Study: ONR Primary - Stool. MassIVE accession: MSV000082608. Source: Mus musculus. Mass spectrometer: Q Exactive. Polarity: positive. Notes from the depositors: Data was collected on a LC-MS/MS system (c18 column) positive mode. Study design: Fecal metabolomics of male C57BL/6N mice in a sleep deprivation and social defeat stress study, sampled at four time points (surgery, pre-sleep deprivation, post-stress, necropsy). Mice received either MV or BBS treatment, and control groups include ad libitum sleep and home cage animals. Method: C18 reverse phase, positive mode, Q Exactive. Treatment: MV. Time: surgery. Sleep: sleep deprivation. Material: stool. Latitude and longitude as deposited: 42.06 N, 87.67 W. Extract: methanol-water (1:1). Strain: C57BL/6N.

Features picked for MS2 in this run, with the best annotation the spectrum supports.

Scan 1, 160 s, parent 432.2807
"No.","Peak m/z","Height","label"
"1","89.060","999","C4H9O2+"
"2","177.054","598","C10H9O3+"
"3","133.086","576","C6H13O3+"
"4","149.060","326","C9H9O2+"
"5","86.097","248",""
"6","178.058","137",""
"7","72.081","132",""
"8","167.070","125","C9H11O3+"
"9","70.065","116",""
"10","84.081","108",""
Assignment: Ion formula C18H42NO10+; adduct and structure open. Class: Organooxygen compounds.

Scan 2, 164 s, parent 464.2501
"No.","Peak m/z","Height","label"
"1","86.096","999","C5H12N+"
"2","131.118","433","C6H15N2O+"
"3","242.150","280","C11H20N3O3+"
"4","70.066","199","C4H8N+"
"5","120.081","113","C8H10N+"
"6","208.097","105","C11H14NO3+"
"7","110.071","93","C5H8N3+"
"8","84.081","89","C5H10N+"
"9","166.087","87","C9H12NO2+"
"10","225.125","79",""
Assignment: Ion formula C22H34N5O6+; adduct and structure open. Class: Polypeptides.

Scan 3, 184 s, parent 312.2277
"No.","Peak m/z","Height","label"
"1","312.227","999","C16H30N3O3+ (precursor)"
"2","110.071","728","C5H8N3+"
"3","266.222","326","C15H28N3O+ (loss of CH2O2)"
"4","156.077","262","C6H10N3O2+ (loss of C10H20O)"
"5","111.081","155",""
"6","95.060","94","C5H7N2+"
"7","112.087","83","C5H10N3+"
"8","55.018","42",""
"9","83.086","35",""
"10","84.081","31",""
Assignment: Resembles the [M+H]+ spectrum of a known compound (CCCCCC(CC)NC(Cc1cnc[nH]1)C(=O)O, m/z 268.2020); the precursor differs by +C2H4O. Formula C16H29N3O3, [M+H]+. The scaffold is a hypothesis.

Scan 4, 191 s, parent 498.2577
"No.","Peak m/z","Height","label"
"1","177.055","999","C10H9O3+"
"2","234.112","925","C13H16NO3+"
"3","498.259","638","C27H36N3O6+ (precursor)"
"4","322.213","260",""
"5","145.029","182","C9H5O2+"
"6","86.097","95","C5H12N+"
"7","70.065","86","C4H8N+"
"8","110.072","85","C5H8N3+"
"9","72.081","72","C4H10N+"
"10","84.081","71","C5H10N+"
Assignment: Likely formula C27H35N3O6 ([M+H]+, ion C27H36N3O6+). Class: Cinnamic acids and derivatives.
Chance of each structure for C27H35N3O6 [M+H]+: COc1cc(C=CC(=O)NCCCN(CCCCN)C(=O)C=Cc2ccc(O)c(OC)c2)ccc1O, p=29%; Di-feruloyl-spermidine, COc1cc(C=CC(=O)NCCCCNCCCNC(=O)C=Cc2ccc(O)c(OC)c2)ccc1O, p=17%; COc1cc(C=CC(=O)NCCCCN(CCCN)C(=O)C=Cc2ccc(O)c(OC)c2)ccc1O, p=5%; none of these, p=49%

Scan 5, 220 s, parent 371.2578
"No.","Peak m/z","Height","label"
"1","353.247","999","C24H33O2+ (loss of H2O)"
"2","335.236","281","C24H31O+ (loss of 2 H2O)"
"3","211.148","268","C16H19+ (loss of C8H16O3)"
"4","123.080","235",""
"5","95.085","233","C7H11+"
"6","107.085","178","C8H11+"
"7","145.100","176",""
"8","157.100","172","C12H13+"
"9","159.115","151",""
"10","81.070","149","C6H9+"
Assignment: Level 3: related to the [M+H-2H2O]+ ion of cholic acid, CC(CCC(=O)O)C1CCC2C3C(O)CC4CC(O)CCC4(C)C3CC(O)C12C, with -H2 (-2.0157 Da). Ion formula C24H35O3+. The scaffold is a hypothesis.

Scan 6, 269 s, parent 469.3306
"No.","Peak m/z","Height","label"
"1","175.148","999","C13H19+"
"2","95.085","839","C7H11+"
"3","173.132","741","C13H17+"
"4","159.117","717","C12H15+"
"5","145.101","703","C11H13+"
"6","119.085","602","C9H11+"
"7","147.117","602","C11H15+"
"8","161.132","586","C12H17+"
"9","107.085","577","C8H11+"
"10","133.101","564","C10H13+"
Assignment: [M+H]+ of C30H44O4; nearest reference CC1(C(=O)O)CCC2(C)CCC3(C)C(=C2C1)CC(=O)C1C2(C)CCC(=O)C(C)(C)C2CCC13C, or a close isomer.

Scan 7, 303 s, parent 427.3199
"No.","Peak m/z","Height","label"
"1","427.320","999","C28H43O3+ (precursor)"
"2","161.132","739","C12H17+"
"3","123.080","595","C8H11O+"
"4","173.132","546","C13H17+"
"5","95.085","462","C7H11+"
"6","177.127","404",""
"7","409.310","400","C28H41O2+ (loss of H2O)"
"8","133.101","396","C10H13+"
"9","175.148","385","C13H19+"
"10","189.164","381","C14H21+"
Assignment: Level 3: related to the [M+H-H2O]+ ion of enoxolone, CC1(C(=O)O)CCC2(C)CCC3(C)C(=CC(=O)C4C5(C)CCC(O)C(C)(C)C5CCC43C)C2C1, with -C2H2 (-26.0157 Da). That gives C28H43O3+. The scaffold is a hypothesis.

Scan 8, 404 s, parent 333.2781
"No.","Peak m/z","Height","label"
"1","333.278","999","C22H37O2+ (precursor)"
"2","219.175","366","C15H23O+ (loss of C7H14O)"
"3","71.086","297","C5H11+"
"4","119.086","258","C9H11+"
"5","95.085","253","C7H11+"
"6","93.070","251","C7H9+"
"7","81.070","245","C6H9+"
"8","315.269","209","C22H35O+ (loss of H2O)"
"9","67.054","121","C5H7+"
"10","69.070","120","C5H9+"
Assignment: Ion formula C22H37O2+; adduct and structure open.

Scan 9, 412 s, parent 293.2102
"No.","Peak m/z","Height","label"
"1","293.211","999","C18H29O3+ (precursor)"
"2","81.070","261","C6H9+"
"3","151.112","260","C10H15O+ (loss of C8H14O2)"
"4","95.085","235","C7H11+ (loss of C11H18O3)"
"5","67.054","170","C5H7+"
"6","95.049","170","C6H7O+ (loss of C12H22O2)"
"7","109.101","163","C8H13+ (loss of C10H16O3)"
"8","177.128","69","C12H17O+ (loss of C6H12O2)"
"9","123.116","66","C9H15+ (loss of C9H14O3)"
"10","149.096","59","C10H13O+ (loss of C8H16O2)"
Assignment: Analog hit: FA 18:3 | [M+H]+ | delta +13.9793 | +O -H2. Likely C18H28O3, observed as [M+H]+. The formula is firmer than the structure.

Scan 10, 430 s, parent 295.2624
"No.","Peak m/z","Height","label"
"1","295.263","999","C19H35O2+ (precursor)"
"2","81.070","127","C6H9+"
"3","277.217","119",""
"4","67.055","105","C5H7+"
"5","109.101","50","C8H13+ (loss of C11H22O2)"
"6","133.101","46","C10H13+ (loss of C9H22O2)"
"7","93.070","40","C7H9+"
"8","95.086","39","C7H11+"
"9","83.086","37","C6H11+"
"10","55.055","35","C4H7+"
Assignment: Ion formula C19H35O2+; adduct and structure open.

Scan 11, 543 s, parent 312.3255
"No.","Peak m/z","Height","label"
"1","312.326","999","C20H42NO+ (precursor)"
"2","88.076","99","C4H10NO+"
"3","102.091","43","C5H12NO+"
"4","71.086","34","C5H11+"
"5","108.038","22",""
"6","79.006","21",""
"7","115.984","20",""
"8","57.070","18","C4H9+"
Assignment: Likely formula C20H41NO ([M+H]+, ion C20H42NO+).
Chance of each structure for C20H41NO [M+H]+: 4-hexadecylmorpholine, CCCCCCCCCCCCCCCCN1CCOCC1, p=16%; Icosanamide, CCCCCCCCCCCCCCCCCCCC(N)=O, p=7%; none of these, p=77%
